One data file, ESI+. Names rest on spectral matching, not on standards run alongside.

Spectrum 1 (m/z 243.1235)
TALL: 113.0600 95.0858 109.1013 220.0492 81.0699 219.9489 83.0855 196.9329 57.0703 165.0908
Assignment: Composition C12H19O5+; not identified further. Another ion of the same compound would help confirm this. Elutes at 45 s.
Peak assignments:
- 57.0703 C4H9+ (C8H10O5 lost)
- 81.0699 C6H9+ (C6H10O5 lost)
- 83.0855 C6H11+ (C6H8O5 lost)
- 95.0858 C7H11+ (C5H8O5 lost)
- 109.1013 C8H13+ (C4H6O5 lost)
- 113.0600 C6H9O2+ (C6H10O3 lost)
- 165.0908 C10H13O2+ (C2H6O3 lost)

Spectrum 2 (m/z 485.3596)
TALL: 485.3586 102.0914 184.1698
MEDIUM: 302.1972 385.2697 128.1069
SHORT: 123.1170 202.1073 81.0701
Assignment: Likely formula C26H48N2O6 ([M+H]+, ion C26H49N2O6+). Class: Piperidines. Elutes at 51 s.
Candidates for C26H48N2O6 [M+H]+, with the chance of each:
- CC1(C)CC(OC(=O)CCC(=O)OC2CC(C)(C)N(CCO)C(C)(C)C2)CC(C)(C)N1CCO, p=0.49
- CCON1C(C)(C)CC(OC(=O)CCC(=O)OC2CC(C)(C)N(OCC)C(C)(C)C2)CC1(C)C, p=0.05
- other, p=0.46
Peak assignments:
- 102.0914 C5H12NO+
- 123.1170 C9H15+
- 128.1069 C7H14NO+
- 184.1698 C11H22NO+
- 202.1073 C9H16NO4+
- 302.1972 C15H28NO5+ (C11H21NO lost)
- 385.2697 C20H37N2O5+ (C6H12O lost)
- 485.3586 C26H49N2O6+ precursor

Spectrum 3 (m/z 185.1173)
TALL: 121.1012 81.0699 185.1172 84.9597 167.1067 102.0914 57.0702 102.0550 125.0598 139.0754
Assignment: Likely formula C10H16O3 ([M+H]+, ion C10H17O3+). Elutes at 52 s.
Peak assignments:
- 57.0702 C4H9+ (C6H8O3 lost)
- 81.0699 C6H9+ (C4H8O3 lost)
- 121.1012 C9H13+ (CH2O2 + H2O lost)
- 125.0598 C7H9O2+ (C3H8O lost)
- 139.0754 C8H11O2+ (C2H6O lost)
- 167.1067 C10H15O2+ (H2O lost)
- 185.1172 C10H17O3+ precursor

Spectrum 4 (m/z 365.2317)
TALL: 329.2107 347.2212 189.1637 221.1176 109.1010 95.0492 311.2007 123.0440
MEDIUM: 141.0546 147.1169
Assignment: Composition C21H33O5+; not identified further. Elutes at 52 s.
Peak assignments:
- 95.0492 C6H7O+
- 109.1010 C8H13+
- 123.0440 C7H7O2+
- 141.0546 C7H9O3+
- 147.1169 C11H15+
- 189.1637 C14H21+ (C7H12O5 lost)
- 221.1176 C13H17O3+ (C8H16O2 lost)
- 311.2007 C21H27O2+ (3 H2O lost)
- 329.2107 C21H29O3+ (2 H2O lost)
- 347.2212 C21H31O4+ (H2O lost)

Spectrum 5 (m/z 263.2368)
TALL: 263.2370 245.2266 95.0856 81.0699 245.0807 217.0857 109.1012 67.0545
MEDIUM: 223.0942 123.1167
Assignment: Composition C18H31O+; not identified further. Elutes at 53 s.
Peak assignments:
- 67.0545 C5H7+ (C13H24O lost)
- 81.0699 C6H9+ (C12H22O lost)
- 95.0856 C7H11+ (C11H20O lost)
- 109.1012 C8H13+ (C10H18O lost)
- 123.1167 C9H15+ (C9H16O lost)
- 245.2266 C18H29+ (H2O lost)
- 263.2370 C18H31O+ precursor

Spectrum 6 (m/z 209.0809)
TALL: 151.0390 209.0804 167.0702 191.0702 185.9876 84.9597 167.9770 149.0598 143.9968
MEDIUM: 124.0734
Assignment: Likely formula C11H12O4 ([M+H]+, ion C11H13O4+). Elutes at 59 s.
Peak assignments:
- 149.0598 C9H9O2+ (C2H4O2 lost)
- 151.0390 C8H7O3+ (C3H6O lost)
- 167.0702 C9H11O3+ (C2H2O lost)
- 191.0702 C11H11O3+ (H2O lost)
- 209.0804 C11H13O4+ precursor

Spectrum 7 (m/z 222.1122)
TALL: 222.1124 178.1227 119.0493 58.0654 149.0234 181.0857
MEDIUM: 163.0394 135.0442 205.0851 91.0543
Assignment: Composition C12H16NO3+; not identified further. Elutes at 66 s.
Peak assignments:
- 91.0543 C7H7+ (C5H9NO3 lost)
- 119.0493 C8H7O+ (C4H9NO2 lost)
- 135.0442 C8H7O2+ (C4H9NO lost)
- 149.0234 C8H5O3+ (C4H11N lost)
- 163.0394 C9H7O3+ (C3H9N lost)
- 178.1227 C11H16NO+ (CO2 lost)
- 181.0857 C10H13O3+ (C2H3N lost)
- 205.0851 C12H13O3+ (NH3 lost)
- 222.1124 C12H16NO3+ precursor

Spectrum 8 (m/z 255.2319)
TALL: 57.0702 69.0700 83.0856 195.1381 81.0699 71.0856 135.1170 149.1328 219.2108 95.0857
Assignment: Composition C16H31O2+; not identified further. Class: Fatty Acyls. Elutes at 70 s.
Peak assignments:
- 57.0702 C4H9+ (C12H22O2 lost)
- 69.0700 C5H9+ (C11H22O2 lost)
- 71.0856 C5H11+ (C11H20O2 lost)
- 81.0699 C6H9+ (C10H22O2 lost)
- 83.0856 C6H11+ (C10H20O2 lost)
- 95.0857 C7H11+ (C9H20O2 lost)
- 135.1170 C10H15+ (C6H16O2 lost)
- 219.2108 C16H27+ (2 H2O lost)

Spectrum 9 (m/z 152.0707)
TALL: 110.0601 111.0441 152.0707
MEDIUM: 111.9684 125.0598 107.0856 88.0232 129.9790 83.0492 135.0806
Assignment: Composition C8H10NO2+; not identified further. Elutes at 74 s.
Peak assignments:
- 83.0492 C5H7O+ (C3H3NO lost)
- 110.0601 C6H8NO+ (C2H2O lost)
- 111.0441 C6H7O2+ (C2H3N lost)
- 125.0598 C7H9O2+ (HCN lost)
- 152.0707 C8H10NO2+ precursor

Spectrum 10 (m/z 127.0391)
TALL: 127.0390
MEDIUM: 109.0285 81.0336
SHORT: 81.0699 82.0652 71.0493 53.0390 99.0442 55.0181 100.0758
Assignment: Composition C6H7O3+; not identified further. Elutes at 79 s.
Peak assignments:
- 53.0390 C4H5+ (C2H2O3 lost)
- 55.0181 C3H3O+ (C3H4O2 lost)
- 71.0493 C4H7O+ (C2O2 lost)
- 81.0336 C5H5O+ (CH2O2 lost)
- 99.0442 C5H7O2+ (CO lost)
- 109.0285 C6H5O2+ (H2O lost)
- 127.0390 C6H7O3+ precursor

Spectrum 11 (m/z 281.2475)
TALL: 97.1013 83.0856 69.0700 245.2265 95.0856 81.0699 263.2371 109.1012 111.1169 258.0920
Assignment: Composition C18H33O2+; not identified further. Class: Fatty Acyls. Elutes at 81 s.
Peak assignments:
- 69.0700 C5H9+
- 81.0699 C6H9+
- 83.0856 C6H11+ (C12H22O2 lost)
- 95.0856 C7H11+ (C11H22O2 lost)
- 97.1013 C7H13+ (C11H20O2 lost)
- 109.1012 C8H13+ (C10H20O2 lost)
- 111.1169 C8H15+ (C10H18O2 lost)
- 245.2265 C18H29+ (2 H2O lost)
- 263.2371 C18H31O+ (H2O lost)

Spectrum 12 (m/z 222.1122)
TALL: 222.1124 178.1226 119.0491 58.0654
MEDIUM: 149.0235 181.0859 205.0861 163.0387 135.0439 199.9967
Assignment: Composition C12H16NO3+; not identified further. Elutes at 101 s.
Peak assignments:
- 58.0654 C3H8N+ (C9H8O3 lost)
- 119.0491 C8H7O+ (C4H9NO2 lost)
- 135.0439 C8H7O2+ (C4H9NO lost)
- 149.0235 C8H5O3+ (C4H11N lost)
- 163.0387 C9H7O3+ (C3H9N lost)
- 178.1226 C11H16NO+ (CO2 lost)
- 181.0859 C10H13O3+ (C2H3N lost)
- 205.0861 C12H13O3+ (NH3 lost)
- 222.1124 C12H16NO3+ precursor

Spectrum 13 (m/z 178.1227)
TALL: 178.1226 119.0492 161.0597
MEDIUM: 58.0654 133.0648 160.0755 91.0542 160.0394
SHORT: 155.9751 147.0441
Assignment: Composition C11H16NO+; not identified further. Elutes at 102 s.
Candidates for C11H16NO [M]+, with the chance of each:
- (2-formylphenyl)methyl-trimethylazanium, C[N+](C)(C)Cc1ccccc1C=O, p=0.13
- trimethyl(phenacyl)azanium, C[N+](C)(C)CC(=O)c1ccccc1, p=0.04
- (3-formylphenyl)methyl-trimethylazanium, C[N+](C)(C)Cc1cccc(C=O)c1, p=0.03
- other, p=0.80
Peak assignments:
- 58.0654 C3H8N+ (C8H8O lost)
- 91.0542 C7H7+ (C4H9NO lost)
- 119.0492 C8H7O+ (C3H9N lost)
- 133.0648 C9H9O+ (C2H7N lost)
- 178.1226 C11H16NO+ precursor

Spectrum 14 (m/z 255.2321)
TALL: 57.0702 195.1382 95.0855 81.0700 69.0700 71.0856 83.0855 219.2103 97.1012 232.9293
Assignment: Composition C16H31O2+; not identified further. Elutes at 103 s.
Peak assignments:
- 57.0702 C4H9+ (C12H22O2 lost)
- 69.0700 C5H9+ (C11H22O2 lost)
- 71.0856 C5H11+ (C11H20O2 lost)
- 81.0700 C6H9+ (C10H22O2 lost)
- 83.0855 C6H11+ (C10H20O2 lost)
- 95.0855 C7H11+ (C9H20O2 lost)
- 97.1012 C7H13+ (C9H18O2 lost)
- 219.2103 C16H27+ (2 H2O lost)

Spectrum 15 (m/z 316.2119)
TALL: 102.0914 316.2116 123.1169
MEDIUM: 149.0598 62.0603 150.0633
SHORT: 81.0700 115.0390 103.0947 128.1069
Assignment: Likely formula C16H29NO5 ([M+H]+, ion C16H30NO5+). Elutes at 126 s.
Candidates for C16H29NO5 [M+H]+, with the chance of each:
- COC(=O)CCC(=O)OCCN1C(C)(C)CC(O)CC1(C)C, p=0.11
- CC1(C)CC(OC(=O)CCCC(=O)O)CC(C)(C)N1CCO (in silico), p=0.03
- COC(=O)CCC(=O)OC1CC(C)(C)N(CCO)C(C)(C)C1 (in silico), p=0.03
- other, p=0.83
Peak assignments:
- 62.0603 C2H8NO+
- 81.0700 C6H9+
- 102.0914 C5H12NO+
- 123.1169 C9H15+ (C7H15NO5 lost)
- 149.0598 C9H9O2+ (C7H21NO3 lost)
- 316.2116 C16H30NO5+ precursor

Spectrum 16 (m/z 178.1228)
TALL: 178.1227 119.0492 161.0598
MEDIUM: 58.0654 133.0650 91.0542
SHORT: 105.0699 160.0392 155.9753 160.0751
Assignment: Composition C11H16NO+; not identified further. Elutes at 134 s.
Candidates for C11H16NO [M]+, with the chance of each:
- (2-formylphenyl)methyl-trimethylazanium, C[N+](C)(C)Cc1ccccc1C=O, p=0.13
- trimethyl(phenacyl)azanium, C[N+](C)(C)CC(=O)c1ccccc1, p=0.04
- (3-formylphenyl)methyl-trimethylazanium, C[N+](C)(C)Cc1cccc(C=O)c1, p=0.03
- other, p=0.80
Peak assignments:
- 58.0654 C3H8N+ (C8H8O lost)
- 91.0542 C7H7+ (C4H9NO lost)
- 105.0699 C8H9+ (C3H7NO lost)
- 119.0492 C8H7O+ (C3H9N lost)
- 133.0650 C9H9O+ (C2H7N lost)
- 178.1227 C11H16NO+ precursor

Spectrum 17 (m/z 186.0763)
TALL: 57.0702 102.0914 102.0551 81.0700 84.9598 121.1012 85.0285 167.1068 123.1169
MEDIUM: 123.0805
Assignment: Composition C8H12NO4+; not identified further. Elutes at 139 s.
Peak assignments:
- 57.0702 C4H9+ (C4H3NO4 lost)
- 81.0700 C6H9+ (C2H3NO4 lost)
- 85.0285 C4H5O2+ (C4H7NO2 lost)
- 102.0551 C4H8NO2+ (C4H4O2 lost)
- 102.0914 C5H12NO+ (C3O3 lost)

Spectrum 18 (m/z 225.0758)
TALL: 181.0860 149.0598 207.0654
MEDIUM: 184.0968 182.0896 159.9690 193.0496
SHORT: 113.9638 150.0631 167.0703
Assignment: Likely formula C11H12O5 ([M+H]+, ion C11H13O5+). Elutes at 157 s.
Peak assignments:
- 149.0598 C9H9O2+ (C2H4O3 lost)
- 181.0860 C10H13O3+ (CO2 lost)
- 193.0496 C10H9O4+ (CH4O lost)
- 207.0654 C11H11O4+ (H2O lost)

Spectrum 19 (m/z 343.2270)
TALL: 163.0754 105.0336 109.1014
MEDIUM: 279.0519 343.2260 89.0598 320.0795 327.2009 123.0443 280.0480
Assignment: Composition C22H31O3+; not identified further. Elutes at 159 s.
Peak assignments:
- 105.0336 C7H5O+
- 109.1014 C8H13+
- 123.0443 C7H7O2+
- 163.0754 C10H11O2+ (C12H20O lost)
- 343.2260 C22H31O3+ precursor

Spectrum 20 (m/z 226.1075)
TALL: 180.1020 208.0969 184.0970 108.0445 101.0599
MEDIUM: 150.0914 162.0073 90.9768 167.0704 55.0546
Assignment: Likely formula C11H15NO4 ([M+H]+, ion C11H16NO4+). Elutes at 164 s.
Candidates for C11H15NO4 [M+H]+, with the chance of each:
- 5-[2-formyl-5-(hydroxymethyl)pyrrol-1-yl]pentanoic acid, O=Cc1ccc(CO)n1CCCCC(=O)O (in silico), p=0.11
- other, p=0.89
Peak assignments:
- 55.0546 C4H7+ (C7H9NO4 lost)
- 101.0599 C5H9O2+ (C6H7NO2 lost)
- 108.0445 C6H6NO+ (C5H10O3 lost)
- 150.0914 C9H12NO+ (C2H4O3 lost)
- 167.0704 C9H11O3+ (C2H5NO lost)
- 180.1020 C10H14NO2+ (CH2O2 lost)
- 184.0970 C9H14NO3+ (C2H2O lost)
- 208.0969 C11H14NO3+ (H2O lost)

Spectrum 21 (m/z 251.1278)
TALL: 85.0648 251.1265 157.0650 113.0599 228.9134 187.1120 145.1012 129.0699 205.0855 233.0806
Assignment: Composition C14H19O4+; not identified further. Elutes at 166 s.
Peak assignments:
- 85.0648 C5H9O+ (C9H10O3 lost)
- 113.0599 C6H9O2+ (C8H10O2 lost)
- 129.0699 C10H9+ (C4H10O4 lost)
- 145.1012 C11H13+ (C3H6O4 lost)
- 157.0650 C11H9O+ (C3H10O3 lost)
- 187.1120 C13H15O+ (CH2O2 + H2O lost)
- 205.0855 C12H13O3+ (C2H6O lost)
- 251.1265 C14H19O4+ precursor

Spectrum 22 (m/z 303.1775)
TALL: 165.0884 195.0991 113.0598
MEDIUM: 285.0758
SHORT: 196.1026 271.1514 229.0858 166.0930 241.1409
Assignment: Composition C11H23N6O4+; not identified further. Elutes at 183 s.
Peak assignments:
- 113.0598 C6H9O2+ (C5H14N6O2 lost)
- 165.0884 C6H9N6+ (C5H14O4 lost)

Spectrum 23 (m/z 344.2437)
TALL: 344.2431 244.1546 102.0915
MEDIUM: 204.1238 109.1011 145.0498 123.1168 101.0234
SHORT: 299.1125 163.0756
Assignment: Likely formula C18H33NO5 ([M+H]+, ion C18H34NO5+). Elutes at 195 s.
Candidates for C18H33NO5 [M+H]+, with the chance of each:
- CC(C)OC(=O)CCC(=O)OCCN1C(C)(C)CC(O)CC1(C)C (in silico), p=0.08
- COC(C)C(=O)CCC(=O)OCCN1C(C)(C)CC(O)CC1(C)C, p=0.06
- CCCOC(=O)CCC(=O)OCCN1C(C)(C)CC(O)CC1(C)C (in silico), p=0.04
- other, p=0.82
Peak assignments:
- 101.0234 C4H5O3+
- 102.0915 C5H12NO+
- 109.1011 C8H13+
- 123.1168 C9H15+
- 145.0498 C6H9O4+ (C12H25NO lost)
- 163.0756 C10H11O2+ (C8H23NO3 lost)
- 204.1238 C9H18NO4+ (C9H16O lost)
- 244.1546 C12H22NO4+ (C6H12O lost)
- 344.2431 C18H34NO5+ precursor

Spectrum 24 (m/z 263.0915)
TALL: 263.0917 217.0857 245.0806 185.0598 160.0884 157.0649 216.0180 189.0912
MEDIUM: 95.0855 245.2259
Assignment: Composition C14H15O5+; not identified further. Elutes at 198 s.
Peak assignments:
- 95.0855 C7H11+ (C7H4O5 lost)
- 157.0649 C11H9O+ (C3H6O4 lost)
- 160.0884 C11H12O+•
- 185.0598 C12H9O2+ (C2H6O3 lost)
- 189.0912 C12H13O2+ (C2H2O3 lost)
- 217.0857 C13H13O3+ (CH2O2 lost)
- 245.0806 C14H13O4+ (H2O lost)
- 263.0917 C14H15O5+ precursor

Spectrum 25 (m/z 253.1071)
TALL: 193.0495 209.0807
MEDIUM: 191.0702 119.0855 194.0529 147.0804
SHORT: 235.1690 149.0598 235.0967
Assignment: Likely formula C13H16O5 ([M+H]+, ion C13H17O5+). Elutes at 208 s.
Candidates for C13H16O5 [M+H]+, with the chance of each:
- 4-(3-hydroxybutanoyl)-3-methoxy-5-methylbenzoic acid, COc1cc(C(=O)O)cc(C)c1C(=O)CC(C)O, p=0.50
- Pyrenochaetic acid E, COc1cc(C(=O)O)cc(C)c1C(=O)CCCO, p=0.03
- other, p=0.47
Peak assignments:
- 119.0855 C9H11+ (C4H6O5 lost)
- 147.0804 C10H11O+ (C3H6O4 lost)
- 149.0598 C9H9O2+ (C4H8O3 lost)
- 191.0702 C11H11O3+ (C2H6O2 lost)
- 193.0495 C10H9O4+ (C3H8O lost)
- 209.0807 C11H13O4+ (C2H4O lost)

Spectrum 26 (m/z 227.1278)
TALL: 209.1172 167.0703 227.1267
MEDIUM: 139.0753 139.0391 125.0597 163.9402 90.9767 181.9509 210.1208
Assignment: Likely formula C12H18O4 ([M+H]+, ion C12H19O4+). Class: Pyrans. Elutes at 211 s.
Candidates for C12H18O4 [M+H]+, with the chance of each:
- Scopupyrone, COc1cc(C(C)CC(C)O)oc(=O)c1C, p=0.31
- other, p=0.69
Peak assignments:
- 125.0597 C7H9O2+ (C5H10O2 lost)
- 139.0391 C7H7O3+ (C5H12O lost)
- 139.0753 C8H11O2+ (C4H8O2 lost)
- 167.0703 C9H11O3+ (C3H8O lost)
- 209.1172 C12H17O3+ (H2O lost)
- 227.1267 C12H19O4+ precursor

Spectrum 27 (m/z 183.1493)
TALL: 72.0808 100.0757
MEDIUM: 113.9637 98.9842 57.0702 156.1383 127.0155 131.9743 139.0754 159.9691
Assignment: Composition C10H19N2O+; not identified further. Another ion of the same compound would help confirm this. Elutes at 212 s.
Peak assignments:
- 57.0702 C4H9+ (C6H10N2O lost)
- 72.0808 C4H10N+ (C6H9NO lost)
- 100.0757 C5H10NO+ (C5H9N lost)
- 156.1383 C9H18NO+ (HCN lost)

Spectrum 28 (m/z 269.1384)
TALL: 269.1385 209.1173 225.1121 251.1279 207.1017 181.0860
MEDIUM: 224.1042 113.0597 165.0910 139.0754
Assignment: Composition C14H21O5+; not identified further. Elutes at 215 s.
Peak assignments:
- 113.0597 C6H9O2+ (C8H12O3 lost)
- 139.0754 C8H11O2+ (C6H10O3 lost)
- 165.0910 C10H13O2+ (C4H8O3 lost)
- 181.0860 C10H13O3+ (C4H8O2 lost)
- 207.1017 C12H15O3+ (C2H6O2 lost)
- 209.1173 C12H17O3+ (C2H4O2 lost)
- 224.1042 C12H16O4+•
- 225.1121 C12H17O4+ (C2H4O lost)
- 251.1279 C14H19O4+ (H2O lost)
- 269.1385 C14H21O5+ precursor

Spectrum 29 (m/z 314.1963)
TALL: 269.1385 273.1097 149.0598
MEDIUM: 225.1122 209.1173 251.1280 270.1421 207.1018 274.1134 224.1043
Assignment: Composition C16H28NO5+; not identified further. Elutes at 215 s.
Peak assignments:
- 149.0598 C9H9O2+ (C7H19NO3 lost)
- 209.1173 C12H17O3+ (C4H11NO2 lost)
- 225.1122 C12H17O4+ (C4H11NO lost)
- 251.1280 C14H19O4+ (C2H9NO lost)
- 269.1385 C14H21O5+ (C2H7N lost)

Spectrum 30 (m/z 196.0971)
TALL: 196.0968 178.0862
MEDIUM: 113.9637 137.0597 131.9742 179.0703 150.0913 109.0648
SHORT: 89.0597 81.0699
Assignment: Composition C10H14NO3+; not identified further. Elutes at 217 s.
Peak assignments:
- 81.0699 C6H9+ (C4H5NO3 lost)
- 89.0597 C4H9O2+ (C6H5NO lost)
- 109.0648 C7H9O+ (C3H5NO2 lost)
- 137.0597 C8H9O2+ (C2H5NO lost)
- 150.0913 C9H12NO+ (CH2O2 lost)
- 178.0862 C10H12NO2+ (H2O lost)
- 179.0703 C10H11O3+ (NH3 lost)
- 196.0968 C10H14NO3+ precursor

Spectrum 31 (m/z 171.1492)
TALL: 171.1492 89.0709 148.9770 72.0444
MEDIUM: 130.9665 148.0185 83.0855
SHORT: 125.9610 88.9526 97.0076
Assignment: Composition C9H19N2O+; not identified further. Elutes at 217 s.
Candidates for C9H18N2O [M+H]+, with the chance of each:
- 3-Cyclohexyl-1,1-dimethylurea, CN(C)C(=O)NC1CCCCC1, p=0.19
- other, p=0.81
Peak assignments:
- 72.0444 C3H6NO+ (C6H13N lost)
- 83.0855 C6H11+ (C3H8N2O lost)
- 89.0709 C3H9N2O+ (C6H10 lost)
- 171.1492 C9H19N2O+ precursor

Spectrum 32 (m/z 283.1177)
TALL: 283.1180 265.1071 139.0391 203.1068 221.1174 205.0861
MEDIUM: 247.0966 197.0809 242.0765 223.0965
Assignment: Likely formula C14H18O6 ([M+H]+, ion C14H19O6+). Elutes at 218 s.
Peak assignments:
- 139.0391 C7H7O3+ (C7H12O3 lost)
- 197.0809 C10H13O4+ (C4H6O2 lost)
- 203.1068 C13H15O2+ (CH4O4 lost)
- 205.0861 C12H13O3+ (C2H6O3 lost)
- 221.1174 C13H17O3+ (CH2O3 lost)
- 223.0965 C12H15O4+ (C2H4O2 lost)
- 247.0966 C14H15O4+ (2 H2O lost)
- 265.1071 C14H17O5+ (H2O lost)
- 283.1180 C14H19O6+ precursor

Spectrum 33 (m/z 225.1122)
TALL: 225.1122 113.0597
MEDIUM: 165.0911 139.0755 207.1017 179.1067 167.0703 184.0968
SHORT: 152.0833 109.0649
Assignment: Composition C12H17O4+; not identified further. Elutes at 222 s.
Peak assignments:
- 109.0649 C7H9O+ (C5H8O3 lost)
- 113.0597 C6H9O2+ (C6H8O2 lost)
- 139.0755 C8H11O2+ (C4H6O2 lost)
- 165.0911 C10H13O2+ (C2H4O2 lost)
- 167.0703 C9H11O3+ (C3H6O lost)
- 179.1067 C11H15O2+ (CH2O2 lost)
- 207.1017 C12H15O3+ (H2O lost)
- 225.1122 C12H17O4+ precursor

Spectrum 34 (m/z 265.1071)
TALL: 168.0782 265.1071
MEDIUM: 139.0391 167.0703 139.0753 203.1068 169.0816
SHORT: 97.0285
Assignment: Composition C14H17O5+; not identified further. Class: Pyrans. Elutes at 223 s.
Peak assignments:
- 97.0285 C5H5O2+ (C9H12O3 lost)
- 139.0391 C7H7O3+ (C7H10O2 lost)
- 139.0753 C8H11O2+ (C6H6O3 lost)
- 167.0703 C9H11O3+ (C5H6O2 lost)
- 168.0782 C9H12O3+•
- 203.1068 C13H15O2+ (CH2O3 lost)
- 265.1071 C14H17O5+ precursor

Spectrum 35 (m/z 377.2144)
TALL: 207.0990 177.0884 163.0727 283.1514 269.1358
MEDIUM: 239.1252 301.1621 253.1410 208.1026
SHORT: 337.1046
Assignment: [M+H]+ of C14H28N6O6; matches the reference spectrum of COCN(CO)c1nc(N(COC)COC)nc(N(COC)COC)n1. Elutes at 230 s.
Peak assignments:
- 163.0727 C6H7N6+
- 177.0884 C7H9N6+
- 207.0990 C8H11N6O+ (C6H18O5 lost)
- 283.1514 C11H19N6O3+ (C3H10O3 lost)
- 301.1621 C11H21N6O4+ (C3H8O2 lost)

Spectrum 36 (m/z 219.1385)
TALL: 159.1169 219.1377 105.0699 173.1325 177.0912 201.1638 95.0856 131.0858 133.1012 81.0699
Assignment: Composition C14H19O2+; not identified further. Elutes at 237 s.
Peak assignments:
- 81.0699 C6H9+ (C8H10O2 lost)
- 95.0856 C7H11+ (C7H8O2 lost)
- 105.0699 C8H9+ (C6H10O2 lost)
- 131.0858 C10H11+ (C4H8O2 lost)
- 133.1012 C10H13+ (C4H6O2 lost)
- 159.1169 C12H15+ (C2H4O2 lost)
- 173.1325 C13H17+ (CH2O2 lost)
- 177.0912 C11H13O2+ (C3H6 lost)
- 219.1377 C14H19O2+ precursor

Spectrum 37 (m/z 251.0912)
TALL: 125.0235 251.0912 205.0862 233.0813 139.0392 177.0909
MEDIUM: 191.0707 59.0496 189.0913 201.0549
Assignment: Likely formula C13H14O5 ([M+H]+, ion C13H15O5+). Elutes at 239 s.
Peak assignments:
- 59.0496 C3H7O+ (C10H8O4 lost)
- 125.0235 C6H5O3+ (C7H10O2 lost)
- 139.0392 C7H7O3+ (C6H8O2 lost)
- 177.0909 C11H13O2+ (C2H2O3 lost)
- 189.0913 C12H13O2+ (CH2O3 lost)
- 191.0707 C11H11O3+ (C2H4O2 lost)
- 201.0549 C12H9O3+ (CH6O2 lost)
- 205.0862 C12H13O3+ (CH2O2 lost)
- 233.0813 C13H13O4+ (H2O lost)
- 251.0912 C13H15O5+ precursor

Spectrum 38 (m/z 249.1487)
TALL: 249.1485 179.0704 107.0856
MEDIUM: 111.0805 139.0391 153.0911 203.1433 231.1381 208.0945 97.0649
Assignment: Composition C15H21O3+; not identified further. Elutes at 243 s.
Peak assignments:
- 97.0649 C6H9O+ (C9H12O2 lost)
- 107.0856 C8H11+ (C7H10O3 lost)
- 111.0805 C7H11O+ (C8H10O2 lost)
- 139.0391 C7H7O3+ (C8H14 lost)
- 153.0911 C9H13O2+ (C6H8O lost)
- 179.0704 C10H11O3+ (C5H10 lost)
- 203.1433 C14H19O+ (CH2O2 lost)
- 231.1381 C15H19O2+ (H2O lost)
- 249.1485 C15H21O3+ precursor

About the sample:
Source: Alternaria
Instrument: Q Exactive
Study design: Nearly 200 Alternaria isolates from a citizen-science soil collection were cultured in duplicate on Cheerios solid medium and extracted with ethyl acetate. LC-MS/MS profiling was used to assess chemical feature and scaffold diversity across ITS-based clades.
Time: 3 weeks
Material: fungal culture extract
Method: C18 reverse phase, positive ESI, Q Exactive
Extract: ethyl acetate
Study: Chemical and Genetic Fungal Diversity
MassIVE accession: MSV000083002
